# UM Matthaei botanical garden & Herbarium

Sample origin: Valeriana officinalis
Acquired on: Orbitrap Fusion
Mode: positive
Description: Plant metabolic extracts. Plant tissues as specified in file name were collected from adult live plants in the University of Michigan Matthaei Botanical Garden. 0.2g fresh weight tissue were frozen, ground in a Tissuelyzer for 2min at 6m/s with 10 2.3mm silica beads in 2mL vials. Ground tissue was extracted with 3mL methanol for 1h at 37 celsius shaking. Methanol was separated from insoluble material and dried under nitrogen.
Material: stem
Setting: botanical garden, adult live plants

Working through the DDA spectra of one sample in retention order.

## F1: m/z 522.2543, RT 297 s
205.0706/59 C8H13O6+,187.0597/8 C8H11O5+,181.0858/100 C10H13O3+,169.0494/5 C8H9O4+,163.0753/29 C10H11O2+,145.0497/6 C6H9O4+,135.0806/5 C9H11O+,127.0390/13 C6H7O3+,109.0287/14 C6H5O2+,94.0656/6,85.0288/4 C4H5O2+
Annotation: Likely formula C23H36O12 ([M+NH4]+, ion C23H40NO12+). Confidence 1.00.

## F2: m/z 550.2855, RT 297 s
226.1431/6 C12H20NO3+,205.0706/31 C8H13O6+,187.0601/5 C8H11O5+,181.0858/100 C10H13O3+,163.0752/30 C10H11O2+,135.0806/10 C9H11O+,127.0391/7 C6H7O3+,109.0288/8 C6H5O2+
Annotation: Ion formula C25H44NO12+; adduct and structure open. Confidence 0.99.

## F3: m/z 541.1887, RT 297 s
541.1888/53 precursor,439.1208/100 C18H24NaO11+,319.1147/5 C15H20NaO6+,245.0630/30 C8H14NaO7+,235.0577/4 C10H12NaO5+,217.0470/11 C10H10NaO4+
Annotation: Likely formula C23H34O13 ([M+Na]+, ion C23H34NaO13+). Class: Organooxygen compounds. Confidence 0.99.
Structure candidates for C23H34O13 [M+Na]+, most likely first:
  0.10 CC(=O)OC1C(OCC2=COC(OC(=O)CC(C)C)C3C2C2OC2C3(O)CO)OC(CO)C(O)C1O (in silico)
  0.03 CC(=O)OCC1OC(OCC2=COC(OC(=O)CC(C)C)C3C2C2OC2C3(O)CO)C(O)C(O)C1O (in silico)
  0.87 something else

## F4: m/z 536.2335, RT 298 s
299.0603/10 C9H15O11+,213.0755/6 C10H13O5+,205.0705/79 C8H13O6+,195.0653/100 C10H11O4+,194.0812/20 C10H12NO3+,187.0598/10 C8H11O5+,181.0859/13 C10H13O3+,177.0544/18 C10H9O3+,169.0495/9 C8H9O4+,167.0693/6,163.0742/5,149.0594/22 C9H9O2+,145.0488/5 C6H9O4+,141.0908/6 C8H13O2+,137.0598/7 C8H9O2+,131.0492/8 C9H7O+,127.0389/34 C6H7O3+,121.0650/24 C8H9O+,111.0441/7 C6H7O2+,109.0286/38 C6H5O2+,105.0701/9 C8H9+,97.0286/7 C5H5O2+,93.0702/9 C7H9+,91.0547/5 C7H7+,85.0288/15 C4H5O2+,83.0496/11 C5H7O+,81.0339/4 C5H5O+
Annotation: Likely formula C23H34O13 ([M+NH4]+, ion C23H38NO13+). Confidence 1.00.

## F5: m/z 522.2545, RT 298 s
205.0705/22 C8H13O6+,187.0602/5 C8H11O5+,181.0858/100 C10H13O3+,163.0752/24 C10H11O2+,135.0804/12 C9H11O+,127.0390/6 C6H7O3+,117.0701/5 C9H9+,109.0287/5 C6H5O2+,107.0858/5 C8H11+
Annotation: Likely formula C23H36O12 ([M+NH4]+, ion C23H40NO12+). Confidence 0.98.

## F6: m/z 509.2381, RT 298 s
349.2003/6 C20H29O5+,201.1120/5 C10H17O4+,183.1016/19 C10H15O3+,167.1066/56 C10H15O2+,165.0909/18 C10H13O2+,149.0961/57 C10H13O+,137.0961/15 C9H13O+,123.1171/6 C9H15+,121.1013/100 C9H13+,93.0704/15 C7H9+
Annotation: Ion formula C26H37O10+; adduct and structure open. Confidence 0.96.

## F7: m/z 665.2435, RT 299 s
357.1330/100 C20H21O6+,341.1377/13 C20H21O5+,339.1226/86 C20H19O5+,327.1226/73 C19H19O5+,323.1278/17 C20H19O4+,321.1119/96 C20H17O4+,309.1122/23 C19H17O4+,307.0963/60 C19H15O4+,291.1008/4 C19H15O3+,289.0860/24 C19H13O3+,279.1025/5 C18H15O3+,277.0858/6 C18H13O3+,261.0907/6 C18H13O2+,217.0862/10 C13H13O3+,215.0699/6 C13H11O3+,203.0697/5 C12H11O3+,191.0702/6 C11H11O3+,175.0751/4 C11H11O2+,165.0546/7 C9H9O3+,163.0753/8 C10H11O2+,161.0601/7 C10H9O2+,137.0597/51 C8H9O2+,85.0289/11 C4H5O2+,71.0498/6 C4H7O+
Annotation: Ion formula C32H41O15+; adduct and structure open. Confidence 0.96.

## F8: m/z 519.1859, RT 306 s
357.1327/36 C20H21O6+,341.1385/9 C20H21O5+,339.1224/73 C20H19O5+,327.1226/82 C19H19O5+,323.1277/20 C20H19O4+,321.1120/100 C20H17O4+,309.1121/34 C19H17O4+,307.0963/96 C19H15O4+,299.0605/6 C9H15O11+,295.0959/7 C18H15O4+,291.1014/16 C19H15O3+,290.0938/4,289.0857/40,279.1015/7 C18H15O3+,277.0861/16 C18H13O3+,261.0913/10 C18H13O2+,257.0604/4,249.0904/6 C17H13O2+,217.0859/26 C13H13O3+,215.0699/8 C13H11O3+,203.0694/9 C12H11O3+,199.0965/5 C10H15O4+,199.0756/5 C13H11O2+,191.0700/20 C11H11O3+,187.0752/4 C12H11O2+,177.0546/6 C10H9O3+,175.0761/5 C11H11O2+,173.0592/4 C11H9O2+,165.0545/14 C9H9O3+,163.0753/24 C10H11O2+,161.0595/17 C10H9O2+,153.0547/5 C8H9O3+,137.0597/84 C8H9O2+,127.0391/5 C6H7O3+,85.0289/12 C4H5O2+
Annotation: Ion formula C26H31O11+; adduct and structure open. Confidence 0.98.

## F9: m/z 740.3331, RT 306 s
550.2336/11 C20H40NO16+,369.2274/25 C20H33O6+,345.1522/9,327.1436/100 C16H23O7+,309.1330/4 C16H21O6+,215.1273/12 C11H19O4+,211.0960/18 C11H15O4+,201.1120/50 C10H17O4+,197.1172/8 C11H17O3+,187.1329/22 C10H19O3+,183.1017/15 C10H15O3+,169.1222/53 C10H17O2+,165.0910/31 C10H13O2+,151.1118/26 C10H15O+,149.0961/4 C10H13O+,137.0959/12 C9H13O+,125.1329/4 C9H17+,123.1170/66 C9H15+,121.1014/8 C9H13+,109.1014/4 C8H13+,97.0287/5 C5H5O2+,95.0859/10 C7H11+,81.0704/15 C6H9+
Annotation: Likely formula C32H50O18 ([M+NH4]+, ion C32H54NO18+). Confidence 0.79.

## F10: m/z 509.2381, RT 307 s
349.2009/5 C20H29O5+,201.1118/5 C10H17O4+,183.1015/20 C10H15O3+,167.1066/52 C10H15O2+,165.0909/17 C10H13O2+,149.0961/54 C10H13O+,137.0961/15 C9H13O+,121.1013/100 C9H13+,97.0289/4 C5H5O2+,93.0703/13 C7H9+
Annotation: Ion formula C26H37O10+; adduct and structure open. Confidence 0.96.

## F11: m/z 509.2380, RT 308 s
349.2006/6 C20H29O5+,201.1117/4 C10H17O4+,183.1015/21 C10H15O3+,167.1067/49 C10H15O2+,165.0910/19 C10H13O2+,149.0961/55 C10H13O+,137.0961/13 C9H13O+,123.1169/7 C9H15+,121.1014/100 C9H13+,109.1014/4 C8H13+,97.0288/5 C5H5O2+,93.0703/14 C7H9+
Annotation: Ion formula C26H37O10+; adduct and structure open. Confidence 0.96.

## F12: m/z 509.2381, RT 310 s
349.2004/5 C20H29O5+,201.1119/5 C10H17O4+,183.1016/20 C10H15O3+,167.1067/56 C10H15O2+,165.0910/17 C10H13O2+,149.0961/54 C10H13O+,137.0961/15 C9H13O+,123.1167/5 C9H15+,121.1013/100 C9H13+,109.1016/4 C8H13+,97.0288/4 C5H5O2+,93.0703/14 C7H9+
Annotation: Ion formula C26H37O10+; adduct and structure open. Confidence 0.96.

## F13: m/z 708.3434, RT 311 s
397.2220/5 C21H33O7+,369.2270/80 C20H33O6+,215.1271/8 C11H19O4+,201.1121/86 C10H17O4+,197.1174/11 C11H17O3+,187.1328/31 C10H19O3+,183.1015/15 C10H15O3+,169.1223/100 C10H17O2+,165.0910/22 C10H13O2+,151.1118/29 C10H15O+,141.1270/6 C9H17O+,137.0960/12 C9H13O+,123.1170/75 C9H15+,115.0389/6 C5H7O3+,97.1015/4 C7H13+,97.0288/29 C5H5O2+,95.0860/8 C7H11+,81.0705/14 C6H9+
Annotation: Likely formula C32H50O16 ([M+NH4]+, ion C32H54NO16+). Confidence 0.91.

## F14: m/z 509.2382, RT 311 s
349.1994/6,201.1117/5 C10H17O4+,183.1015/20 C10H15O3+,167.1067/56 C10H15O2+,165.0910/19 C10H13O2+,149.0961/52 C10H13O+,137.0961/16 C9H13O+,123.1169/23 C9H15+,121.1013/100 C9H13+,109.1015/5 C8H13+,97.0289/4 C5H5O2+,95.0858/5 C7H11+,93.0704/16 C7H9+,81.0705/7 C6H9+
Annotation: Ion formula C26H37O10+; adduct and structure open. Confidence 0.96.

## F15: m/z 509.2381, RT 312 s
349.2013/5 C20H29O5+,201.1124/6 C10H17O4+,183.1019/19 C10H15O3+,167.1067/50 C10H15O2+,165.0910/20 C10H13O2+,149.0961/51 C10H13O+,137.0961/17 C9H13O+,123.1171/16 C9H15+,121.1014/100 C9H13+,109.1015/5 C8H13+,93.0704/14 C7H9+,81.0704/7 C6H9+
Annotation: Ion formula C26H37O10+; adduct and structure open. Confidence 0.96.

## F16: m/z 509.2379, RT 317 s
349.2003/6 C20H29O5+,201.1120/5 C10H17O4+,183.1015/21 C10H15O3+,167.1066/53 C10H15O2+,165.0910/17 C10H13O2+,149.0961/57 C10H13O+,137.0960/15 C9H13O+,121.1013/100 C9H13+,93.0703/14 C7H9+
Annotation: Ion formula C26H37O10+; adduct and structure open. Confidence 0.96.

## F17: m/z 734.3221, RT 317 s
349.2006/13 C20H29O5+,201.1120/10 C10H17O4+,183.1015/14 C10H15O3+,167.1066/47 C10H15O2+,165.0909/17 C10H13O2+,149.0961/61 C10H13O+,137.0961/11 C9H13O+,121.1013/100 C9H13+,93.0703/12 C7H9+
Annotation: Likely formula C33H48O17 ([M+NH4]+, ion C33H52NO17+). Confidence 0.97.

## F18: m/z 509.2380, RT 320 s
349.2015/5 C20H29O5+,201.1123/6 C10H17O4+,183.1015/20 C10H15O3+,167.1066/51 C10H15O2+,165.0910/17 C10H13O2+,149.0961/57 C10H13O+,137.0962/15 C9H13O+,123.1172/9 C9H15+,121.1013/100 C9H13+,109.1015/4 C8H13+,97.0288/5 C5H5O2+,93.0703/13 C7H9+
Annotation: Ion formula C26H37O10+; adduct and structure open. Confidence 0.96.
